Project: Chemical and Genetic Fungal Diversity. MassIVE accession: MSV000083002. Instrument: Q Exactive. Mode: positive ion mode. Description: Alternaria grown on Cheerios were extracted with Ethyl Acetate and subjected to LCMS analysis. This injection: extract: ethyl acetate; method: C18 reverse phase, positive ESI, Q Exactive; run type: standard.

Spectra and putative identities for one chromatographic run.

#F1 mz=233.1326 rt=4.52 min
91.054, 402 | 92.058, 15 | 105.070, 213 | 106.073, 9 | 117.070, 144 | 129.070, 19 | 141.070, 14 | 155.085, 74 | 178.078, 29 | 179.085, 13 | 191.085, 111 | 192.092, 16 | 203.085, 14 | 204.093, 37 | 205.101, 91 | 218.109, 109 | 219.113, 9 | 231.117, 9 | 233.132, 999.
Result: Composition C18H17+; not identified further. Confidence 1.00.
Annotated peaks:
233.132 = C18H17+ precursor
218.109 = C17H14+•
205.101 = C16H13+ (C2H4 lost)
191.085 = C15H11+ (C3H6 lost)
155.085 = C12H11+ (C6H6 lost)
129.070 = C10H9+
117.070 = C9H9+
105.070 = C8H9+
91.054 = C7H7+

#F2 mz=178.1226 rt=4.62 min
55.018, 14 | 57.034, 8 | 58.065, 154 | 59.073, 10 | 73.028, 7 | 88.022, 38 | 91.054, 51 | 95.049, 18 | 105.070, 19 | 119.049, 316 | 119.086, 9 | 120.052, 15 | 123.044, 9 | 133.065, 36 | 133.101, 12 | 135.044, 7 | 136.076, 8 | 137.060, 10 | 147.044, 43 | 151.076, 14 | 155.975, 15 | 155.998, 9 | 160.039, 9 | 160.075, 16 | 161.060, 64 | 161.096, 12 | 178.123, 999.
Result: Composition C11H16NO+; not identified further. Confidence 0.96.
Chance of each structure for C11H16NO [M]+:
(2-formylphenyl)methyl-trimethylazanium, C[N+](C)(C)Cc1ccccc1C=O: 0.25
trimethyl(phenacyl)azanium, C[N+](C)(C)CC(=O)c1ccccc1: 0.04
(3-formylphenyl)methyl-trimethylazanium, C[N+](C)(C)Cc1cccc(C=O)c1: 0.03
none of these: 0.68
Annotated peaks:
178.123 = C11H16NO+ precursor
133.065 = C9H9O+ (C2H7N lost)
119.049 = C8H7O+ (C3H9N lost)
105.070 = C8H9+ (C3H7NO lost)
95.049 = C6H7O+ (C5H9N lost)
91.054 = C7H7+ (C4H9NO lost)
58.065 = C3H8N+
55.018 = C3H3O+

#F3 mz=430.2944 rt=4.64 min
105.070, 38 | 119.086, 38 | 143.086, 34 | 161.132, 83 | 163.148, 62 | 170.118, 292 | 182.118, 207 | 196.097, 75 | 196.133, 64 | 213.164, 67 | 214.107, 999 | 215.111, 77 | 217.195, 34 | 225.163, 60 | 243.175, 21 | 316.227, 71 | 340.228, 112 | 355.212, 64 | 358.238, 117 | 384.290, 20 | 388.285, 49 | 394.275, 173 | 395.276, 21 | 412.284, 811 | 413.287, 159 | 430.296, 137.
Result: Level 2: C26H39NO4 | [M+H]+ | CCC(C)c1c(O)c(C(=O)C2C3C(C)CC(C)CC3C=CC2C2(C)OC2C)c(O)n1C.
Annotated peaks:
430.296 = C26H40NO4+ precursor
412.284 = C26H38NO3+ (H2O lost)
394.275 = C26H36NO2+ (2 H2O lost)
388.285 = C24H38NO3+ (C2H2O lost)
384.290 = C25H38NO2+ (CH2O2 lost)
358.238 = C22H32NO3+ (C4H8O lost)
340.228 = C22H30NO2+ (C4H10O2 lost)
316.227 = C20H30NO2+
243.175 = C17H23O+
225.163 = C17H21+
217.195 = C16H25+
214.107 = C10H16NO4+
213.164 = C16H21+
196.133 = C11H18NO2+
196.097 = C10H14NO3+
182.118 = C10H16NO2+
170.118 = C9H16NO2+
163.148 = C12H19+
161.132 = C12H17+
143.086 = C11H11+
119.086 = C9H11+
105.070 = C8H9+

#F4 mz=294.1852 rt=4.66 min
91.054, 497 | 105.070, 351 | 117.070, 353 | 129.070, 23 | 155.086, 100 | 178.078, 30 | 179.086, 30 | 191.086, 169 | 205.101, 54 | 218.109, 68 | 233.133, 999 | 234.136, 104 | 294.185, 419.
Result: Composition C20H24NO+; not identified further. Class: Dibenzocycloheptenes. Confidence 1.00.
Annotated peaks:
294.185 = C20H24NO+ precursor
233.133 = C18H17+ (C2H7NO lost)
205.101 = C16H13+ (C4H11NO lost)
191.086 = C15H11+
155.086 = C12H11+
117.070 = C9H9+
105.070 = C8H9+
91.054 = C7H7+

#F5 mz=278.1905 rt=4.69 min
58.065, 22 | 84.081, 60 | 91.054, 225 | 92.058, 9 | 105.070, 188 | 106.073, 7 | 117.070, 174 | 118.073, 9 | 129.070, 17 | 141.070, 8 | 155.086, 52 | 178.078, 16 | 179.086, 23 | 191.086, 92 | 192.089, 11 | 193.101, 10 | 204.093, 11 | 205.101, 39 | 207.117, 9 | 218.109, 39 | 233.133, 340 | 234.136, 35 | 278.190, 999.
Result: Neutral formula C20H23N ([M+H]+); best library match Amitriptyline, SMILES CN(C)CCC=C1c2ccccc2CCc2ccccc21. Stereochemistry is not determined. Compound class: Benzenoids > Dibenzocycloheptenes.
Annotated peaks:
278.190 = C20H24N+ precursor
233.133 = C18H17+ (C2H7N lost)
218.109 = C17H14+•
207.117 = C16H15+ (C4H9N lost)
205.101 = C16H13+ (C4H11N lost)
193.101 = C15H13+ (C5H11N lost)
191.086 = C15H11+ (C5H13N lost)
179.086 = C14H11+ (C6H13N lost)
155.086 = C12H11+
141.070 = C11H9+
129.070 = C10H9+
117.070 = C9H9+
105.070 = C8H9+
91.054 = C7H7+ benzyl/tropylium
84.081 = C5H10N+
58.065 = C3H8N+ dimethyliminium

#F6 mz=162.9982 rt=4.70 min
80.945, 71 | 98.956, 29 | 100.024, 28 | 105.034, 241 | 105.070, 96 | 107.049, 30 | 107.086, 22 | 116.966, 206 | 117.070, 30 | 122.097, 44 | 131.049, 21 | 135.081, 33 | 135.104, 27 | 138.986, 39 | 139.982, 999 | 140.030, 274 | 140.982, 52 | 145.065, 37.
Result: No annotation.

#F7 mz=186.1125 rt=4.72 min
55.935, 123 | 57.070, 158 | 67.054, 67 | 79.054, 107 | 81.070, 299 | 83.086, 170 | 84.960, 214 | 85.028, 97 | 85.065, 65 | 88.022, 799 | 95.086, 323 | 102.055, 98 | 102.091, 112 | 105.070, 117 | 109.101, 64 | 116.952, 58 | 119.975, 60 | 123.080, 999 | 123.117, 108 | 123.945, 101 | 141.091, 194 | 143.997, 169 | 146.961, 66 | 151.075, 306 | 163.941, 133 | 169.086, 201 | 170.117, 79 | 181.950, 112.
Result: Likely formula C9H12O3 ([M+NH4]+, ion C9H16NO3+). Confidence 0.98.
Annotated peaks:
169.086 = C9H13O3+ (NH3 lost)
151.075 = C9H11O2+ (H2O + NH3 lost)
141.091 = C8H13O2+ (CH3NO lost)
123.080 = C8H11O+ (CH5NO2 lost)
109.101 = C8H13+ (CH3NO3 lost)
105.070 = C8H9+ (CH7NO3 lost)
95.086 = C7H11+ (C2H5NO3 lost)
85.065 = C5H9O+
85.028 = C4H5O2+
83.086 = C6H11+
81.070 = C6H9+
79.054 = C6H7+
67.054 = C5H7+
57.070 = C4H9+

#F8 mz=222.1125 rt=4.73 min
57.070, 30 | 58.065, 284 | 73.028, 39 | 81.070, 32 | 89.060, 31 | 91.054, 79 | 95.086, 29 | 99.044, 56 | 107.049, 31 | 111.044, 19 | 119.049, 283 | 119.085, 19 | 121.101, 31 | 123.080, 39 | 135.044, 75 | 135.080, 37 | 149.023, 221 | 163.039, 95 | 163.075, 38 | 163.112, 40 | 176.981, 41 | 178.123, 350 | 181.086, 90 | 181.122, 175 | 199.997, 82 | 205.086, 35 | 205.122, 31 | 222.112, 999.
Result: Composition C12H16NO3+; not identified further. Confidence 1.00.
Annotated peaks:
222.112 = C12H16NO3+ precursor
205.086 = C12H13O3+ (NH3 lost)
181.086 = C10H13O3+ (C2H3N lost)
178.123 = C11H16NO+ (CO2 lost)
163.112 = C11H15O+ (CHNO2 lost)
163.075 = C10H11O2+ (C2H5NO lost)
163.039 = C9H7O3+ (C3H9N lost)
149.023 = C8H5O3+ (C4H11N lost)
135.080 = C9H11O+ (C3H5NO2 lost)
135.044 = C8H7O2+ (C4H9NO lost)
123.080 = C8H11O+ (C4H5NO2 lost)
121.101 = C9H13+
119.085 = C9H11+
119.049 = C8H7O+
111.044 = C6H7O2+
107.049 = C7H7O+
99.044 = C5H7O2+
95.086 = C7H11+
91.054 = C7H7+
81.070 = C6H9+
73.028 = C3H5O2+
58.065 = C3H8N+
57.070 = C4H9+
